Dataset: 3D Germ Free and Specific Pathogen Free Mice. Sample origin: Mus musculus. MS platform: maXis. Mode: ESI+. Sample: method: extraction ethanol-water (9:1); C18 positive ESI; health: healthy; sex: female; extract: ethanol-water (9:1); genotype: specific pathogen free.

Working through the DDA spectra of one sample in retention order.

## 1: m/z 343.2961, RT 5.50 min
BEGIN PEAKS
83.0848;12 = C6H11+
95.0838;9
102.0895;5
109.1031;8
111.1160;6 = C8H15+
113.1282;10
143.0860;7 = C11H11+
143.1359;12
144.0912;7
154.9447;6
159.1195;9
173.0945;8
180.9009;6
183.1727;4
185.0092;12
210.9917;7
225.0849;9
238.8896;5
240.2319;100 = C15H30NO+ (C4H9NO2 lost)
240.2803;8
240.8692;7
240.8939;5
240.9587;6
241.2322;8
242.2391;9
243.1080;7
245.0521;8
245.1486;4
246.2765;6
276.1558;11
283.0495;8
284.1374;8
296.2871;19
303.1526;10
303.1837;12
319.2008;10
END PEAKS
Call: Composition C19H39N2O3+; not identified further.

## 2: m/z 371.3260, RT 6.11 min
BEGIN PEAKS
82.0697;6
91.0512;7 = C2H7N2O2+
95.0838;7
96.0867;9
98.8538;7
119.9254;5
123.0012;7
124.1149;7
135.1203;6
137.0612;5
148.0818;8
159.0318;5
162.9994;9
194.0255;7
198.9991;5
208.9294;8
210.2157;8
211.2044;17 = C14H27O+ (C7H16N2O2 lost)
213.9733;4
215.1788;7
238.9633;6
240.9217;7
256.1152;9
267.9657;6
268.0699;6
268.2630;100 = C17H34NO+ (C4H9NO2 lost)
269.2660;28
270.2712;5
273.1186;8
323.0408;4
324.3784;8
325.3314;5
331.1332;5
335.1969;8
349.2324;9
369.3473;5
END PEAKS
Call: Composition C21H43N2O3+; not identified further.

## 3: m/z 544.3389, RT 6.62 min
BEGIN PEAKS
60.9291;7
86.0958;16 = C5H12N+
104.1071;54 = C5H14NO+
119.0889;8
125.0005;9 = C2H6O4P+
130.0598;8
155.0142;7
155.0686;9
161.0109;8
166.0626;8 = C5H13NO3P+
167.9757;6
173.1313;7
181.1525;6
184.0738;100 = C5H15NO4P+
185.0770;6
199.0389;9 = C12H7O3+
206.9259;8
251.9618;7
301.0936;7
312.1868;7
337.2712;6
350.1360;9 = C14H25NO7P+ (C14H26 lost)
392.2469;6
395.4107;7
405.9629;9
419.2591;7
449.0600;6
463.2097;6
467.2572;9 = C25H40O6P+ (C3H11NO lost)
483.2998;6
484.2529;10
495.3479;6
498.4807;7
526.3262;7 = C28H49NO6P+ (H2O lost)
526.3543;10
544.3392;11 = C28H51NO7P+ (precursor)
END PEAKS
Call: Level 3: LPC 20:4 | C28H50NO7P | [M+H]+.

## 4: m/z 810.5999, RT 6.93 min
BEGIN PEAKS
125.0024;9
135.0003;13
184.0742;100 = C5H15NO4P+
207.9911;11 = C9H5O4P+•
234.8789;11
240.1635;9
244.8750;12
324.1174;12
351.1112;9
355.0856;11
429.1052;12
442.1950;9
472.1600;12
484.2661;9
504.1109;12
518.2723;9
523.1304;11
524.2664;9
546.2310;10
555.1687;9
578.2031;11
597.0825;10
609.0863;14
609.2531;10
620.4518;11
624.9658;11
627.3783;11
655.2551;12
657.6233;9
695.0217;11
712.4390;13
752.8701;11
769.1675;12
776.1906;10
808.4971;23
810.5988;26 = C46H85NO8P+ (precursor)
END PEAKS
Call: [M+H]+ of PC 38:4, C46H84NO8P (rule-based lipid annotation).

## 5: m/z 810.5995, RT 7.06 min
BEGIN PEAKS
109.0657;8 = C7H9O+
115.0747;7 = C6H11O2+
116.9552;8
117.9591;6
151.0183;8
161.1344;8
163.1517;8
184.0747;100 = C12H10NO+
185.0742;11
186.0825;6
207.9622;5
231.0890;7
268.2814;6
269.0667;6
289.1993;6 = C15H29O5+
339.3037;5 = C25H39+
341.3013;6
389.9782;7
393.2491;7
413.1918;6
421.2637;6
438.1845;7
480.2844;6
524.3763;6
524.7588;6
538.0244;6
625.5219;6
627.5356;7 = C41H71O4+ (C5H14NO4P lost)
629.5305;7
631.3372;7
633.2667;5
643.2150;6
661.8451;7
736.1693;6
752.7985;6
810.6057;8 = C46H85NO8P+ (precursor)
END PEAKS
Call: Level 3: PC 38:4 | C46H84NO8P | [M+H]+.

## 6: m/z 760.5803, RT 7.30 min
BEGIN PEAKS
86.0977;11
101.0637;9
184.0748;100 = C12H10NO+
185.0757;22
186.0734;15
186.9584;16
193.1571;9
227.9630;12
269.1417;9
311.1442;16
317.2044;11
324.3998;12
331.8896;16
333.1837;8
373.1543;11
374.1611;9
416.1669;12
436.2953;9
456.2365;13
469.2484;10
473.0626;9
484.1343;14
486.2273;10
523.3526;10
535.6753;11
577.5001;9 = C40H65O2+ (C2H18NO6P lost)
616.1755;8
621.9176;10
644.3750;11
645.2974;15
661.4308;8
666.0502;9
698.4758;9
757.5454;8
758.5579;17
760.5898;14 = C42H83NO8P+ (precursor)
END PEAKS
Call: PC 34:1, C42H82NO8P, [M+H]+; phosphatidylcholine by its class-specific fragments.

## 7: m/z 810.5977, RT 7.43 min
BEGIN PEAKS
86.0941;6
109.0595;9
132.9891;7
169.0258;6 = C4H10O5P+
184.0740;100 = C5H15NO4P+
184.1085;12
185.0708;6
207.9909;6
219.1334;7
258.1170;8
268.2489;8
288.9290;10
306.1817;6 = C14H29NO4P+
341.3133;6
342.3277;7
418.4167;6
421.2556;6
457.8941;6
460.5650;7
504.7221;6
524.4038;7
525.3966;9
537.4022;8
560.4029;8
603.4131;9
627.5443;7
661.2675;6
714.5836;6
724.2339;7
756.5612;6
766.2258;7
768.9189;9
775.4093;9
791.2932;7
807.5432;7
810.5967;11 = C46H85NO8P+ (precursor)
END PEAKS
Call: phosphatidylcholine; PC 38:4; C46H84NO8P; [M+H]+.

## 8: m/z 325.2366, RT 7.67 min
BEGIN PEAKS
77.0402;8
79.0537;10 = C6H7+
81.0697;18 = C6H9+
97.1006;7 = C7H13+
103.0619;10
105.0701;14 = C8H9+
107.0510;10
107.0839;8
109.0673;8
109.1031;8
117.0670;8
119.0887;7
120.9901;8
121.0688;17
125.9977;9
131.0867;8
135.0809;7 = C9H11O+ (C10H22O3 lost)
139.1074;9
141.0696;8 = C11H9+ (C8H24O4 lost)
143.0883;8
145.0993;9
151.1160;10
153.0896;7
155.0858;8 = C12H11+ (C7H22O4 lost)
157.1149;7
164.1202;7
177.1190;9
178.1348;8
236.1385;8
237.1170;7
237.1507;7
282.1071;9
284.2010;7
293.2119;100 = C18H29O3+ (CH4O lost)
293.2598;8
294.2094;13
END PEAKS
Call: Composition C19H33O4+; not identified further.

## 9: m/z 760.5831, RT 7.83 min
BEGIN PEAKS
99.0753;5
129.0551;5 = C6H9O3+
133.0923;8
134.0181;6
164.9315;6
182.8795;6
183.9402;6
184.0740;100 = C5H15NO4P+
185.0780;12
247.9579;6
315.1617;5
361.2060;8
392.9716;6
394.2493;6 = C22H37NO3P+
401.2625;6
429.2204;5
431.0013;5
439.3153;5
453.1595;5
455.3372;8
498.3519;5
505.3925;7
506.3582;5 = C26H53NO6P+
523.3530;7
552.5161;6
577.5148;5
619.2985;6
629.5458;5
632.3320;5
679.0519;6
694.9638;5
704.4759;5
727.9731;5
758.4764;6
758.5543;14
760.5797;17 = C42H83NO8P+ (precursor)
END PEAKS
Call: PC 34:1, C42H82NO8P, [M+H]+; phosphatidylcholine by its class-specific fragments.

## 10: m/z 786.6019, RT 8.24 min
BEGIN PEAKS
129.0755;12
146.9760;14
159.1373;13 = C9H19O2+
164.0164;14
184.0732;100 = C5H15NO4P+
185.0811;10 = C9H13O4+
196.9385;11
202.9138;11
208.0002;11 = C5H7NO6P+
213.1660;11
221.1303;12 = C10H22O3P+
229.1925;11
230.0721;14
269.0442;10
298.7734;12
298.8799;10
341.3027;11
379.2892;11 = C26H37NO+•
389.2254;11
391.2792;12
411.3075;12
430.1478;11
503.3615;10
528.3813;10 = C29H55NO5P+
551.5076;11
559.3264;10
592.7772;10
599.4846;13
603.5244;17
604.5333;18
604.6254;10
625.4581;10 = C36H66O6P+ (C8H19NO2 lost)
723.4836;10
783.7298;12
784.5425;12
786.6102;12
END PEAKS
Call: Lipid: PC 36:2 (C44H84NO8P, [M+H]+).

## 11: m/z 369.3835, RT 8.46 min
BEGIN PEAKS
51.0632;10
89.9657;6
109.1008;6 = C8H13+
118.1406;4
131.0022;10
134.1010;6
140.9871;8
141.0697;8
162.1429;6
168.0220;10
194.8156;7
229.1863;8
231.0952;8
246.2549;8
272.8924;8
283.2604;6
303.2636;7
314.0404;3
321.1467;4
322.0949;5
323.3484;4
323.9778;8
324.3258;100 = C21H42NO+ (C2H7N lost)
325.2420;3
325.3284;15
327.2994;6
342.0226;3
349.3181;7
350.9584;6
367.3408;7
369.3835;13 = C23H49N2O+ (precursor)
END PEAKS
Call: Composition C23H49N2O+; not identified further.
Candidates for C23H48N2O [M+H]+, with the chance of each: 46% Stearamidopropyl dimethylamine, CCCCCCCCCCCCCCCCCC(=O)NCCCN(C)C; 13% N-[3-(dimethylamino)propyl]-16-methylheptadecanamide, CC(C)CCCCCCCCCCCCCCC(=O)NCCCN(C)C; 4% N-[1-(dimethylamino)propan-2-yl]octadecanamide, CCCCCCCCCCCCCCCCCC(=O)NC(C)CN(C)C; 37% other

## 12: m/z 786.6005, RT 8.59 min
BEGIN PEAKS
119.0888;8
126.9904;6
146.9833;6 = C4H4O4P+
169.0517;7
180.0704;6
184.0726;100 = C5H15NO4P+
185.0742;20
208.8864;5
276.1394;6 = C19H18NO+
280.8200;5
286.9659;5
317.9131;6
329.1757;6 = C20H25O4+
369.3627;6
389.1780;6
394.1940;7
402.1667;5 = C18H29NO7P+
417.2912;6
421.2965;5 = C25H41O5+
429.0473;6
434.1599;6
455.3031;5
469.0979;5
472.0906;5
473.2574;5
477.1878;5
490.3477;5
524.8774;7
599.5067;6
603.5342;21 = C39H71O4+ (C5H14NO4P lost)
605.5637;12
630.4886;6 = C35H69NO6P+ (C9H16O2 lost)
635.4398;5
723.5334;8 = C42H76O7P+ (C2H9NO lost)
782.5568;7
784.5685;7
END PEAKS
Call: Composition C44H85NO8P+; not identified further. Class: Glycerophospholipids.

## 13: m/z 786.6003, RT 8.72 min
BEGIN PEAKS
86.0957;6 = C5H12N+
90.9280;6
99.8902;6
104.1059;5
109.0990;5
119.0867;5
123.1137;5
135.0187;5
146.9857;5
147.1135;6
184.0736;100 = C5H15NO4P+
184.1128;4 = C13H14N+
185.0759;5
207.9967;6
263.2328;5
272.1340;4
284.2649;5
285.2209;6 = C20H29O+
293.1375;4 = C16H21O5+
361.2701;4
370.8044;5
379.2773;5
390.8071;5
428.9444;5
476.1852;5
578.5247;5 = C33H73NO4P+
600.4832;5
603.5234;11
603.5610;6
604.5330;6 = C38H70NO4+ (C6H15O4P lost)
605.5366;5
645.5263;5
658.5765;6 = C42H76NO4+ (C2H9O4P lost)
699.7352;5
783.4620;8
786.5991;10 = C44H85NO8P+ (precursor)
END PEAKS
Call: Composition C44H85NO8P+; not identified further.
